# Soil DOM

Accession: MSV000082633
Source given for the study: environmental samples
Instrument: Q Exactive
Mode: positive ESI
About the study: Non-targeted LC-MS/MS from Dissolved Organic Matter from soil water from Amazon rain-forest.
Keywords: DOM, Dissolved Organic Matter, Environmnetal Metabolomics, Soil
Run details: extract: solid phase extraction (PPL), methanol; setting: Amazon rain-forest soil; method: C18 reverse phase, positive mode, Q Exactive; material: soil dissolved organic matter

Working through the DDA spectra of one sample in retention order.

{"Spectrum": "F1", "Precursor": 348.3247, "Z": "1+", "RetentionTimeS": 709, "data": [[348.3248,100.0,"precursor"],[95.0852,19.1,"C7H11+"],[331.2982,14.3,"C23H39O+ (NH3 lost)"],[81.0697,14.2,"C6H9+"],[109.1006,11.3,"C8H13+"],[121.1005,5.1,"C9H13+"],[83.0852,4.9,"C6H11+"],[107.0850,4.1,"C8H11+"],[123.1159,4.0,"C9H15+"],[149.1321,3.7,"C11H17+"]]}
Ion formula C23H42NO+; adduct and structure open.

{"Spectrum": "F2", "Precursor": 464.3865, "Z": "1+", "RetentionTimeS": 713, "data": [[91.0539,100.0,"C7H7+"],[464.3867,87.6,"precursor"],[181.1003,29.7,"C14H13+"],[120.0803,12.7,"C8H10N+"],[106.0647,10.3,"C7H8N+"],[166.0770,4.9]]}
Ion formula C32H50NO+; adduct and structure open.

{"Spectrum": "F3", "Precursor": 509.4440, "Z": "1+", "RetentionTimeS": 714, "data": [[464.3867,100.0,"C32H50NO+ (C2H7N lost)"],[91.0539,47.4,"C7H7+"],[181.1003,14.2,"C14H13+"],[120.0803,7.9,"C8H10N+"],[106.0647,5.7,"C7H8N+"]]}
Best ion formula, uncertain: C34H57N2O+.
Possible structures for C34H53NO [M+NH4]+ (probability): CCCCCCCCCCCCCCCCCCCC(=O)N(Cc1ccccc1)Cc1ccccc1 (in silico), p=16%; none of these, p=84%

{"Spectrum": "F4", "Precursor": 556.4545, "Z": "1+", "RetentionTimeS": 714, "data": [[226.1793,100.0,"C13H24NO2+"],[180.1737,23.9,"C12H22N+"],[538.4448,20.7,"C32H60NO5+ (H2O lost)"],[313.2714,17.1,"C19H37O3+"],[163.1476,11.2,"C12H19+"],[95.0850,9.8,"C7H11+"],[81.0697,7.8,"C6H9+"],[83.0854,5.7,"C6H11+"],[97.1008,5.1,"C7H13+"],[300.2140,4.7]]}
Likely formula C32H61NO6 ([M+H]+, ion C32H62NO6+). Class: Glycerolipids.
Possible structures for C32H61NO6 [M+H]+ (probability): CCCCCCCCCCCCCCCC(=O)OC(CO)COC(=O)CCCCCCCCCCCC(N)=O (in silico), p=10%; none of these, p=90%

{"Spectrum": "F5", "Precursor": 509.5019, "Z": "1+", "RetentionTimeS": 729, "data": [[282.2778,100.0,"C18H36NO+"],[254.2469,96.0,"C16H32NO+"],[281.2935,28.6,"C18H37N2+"],[253.2630,28.0,"C16H33N2+"],[299.3042,20.0,"C18H39N2O+"],[271.2733,19.2,"C16H35N2O+"],[509.5018,10.4,"precursor"],[310.3088,10.1,"C20H40NO+"],[226.2161,7.3,"C14H28NO+"],[225.2319,2.7]]}
Likely formula C32H64N2O2 ([M+H]+, ion C32H65N2O2+). Class: Fatty Acyls.
Possible structures for C32H64N2O2 [M+H]+ (probability): N-[2-(tetradecanoylamino)ethyl]hexadecanamide, CCCCCCCCCCCCCCCC(=O)NCCNC(=O)CCCCCCCCCCCCC, p=50%; none of these, p=50%

{"Spectrum": "F6", "Precursor": 552.4599, "Z": "1+", "RetentionTimeS": 781, "data": [[240.1949,100.0,"C14H26NO2+"],[313.2721,59.2,"C19H37O3+"],[222.1841,43.7,"C14H24NO+"],[180.1739,20.8,"C12H22N+"],[226.1794,18.8,"C13H24NO2+"],[95.0854,11.0,"C7H11+"],[81.0698,9.0,"C6H9+"],[552.4570,8.3,"precursor"],[314.2310,8.0,"C17H32NO4+"],[85.1009,5.6,"C6H13+"]]}
Ion formula C33H62NO5+; adduct and structure open. Class: Glycerolipids.
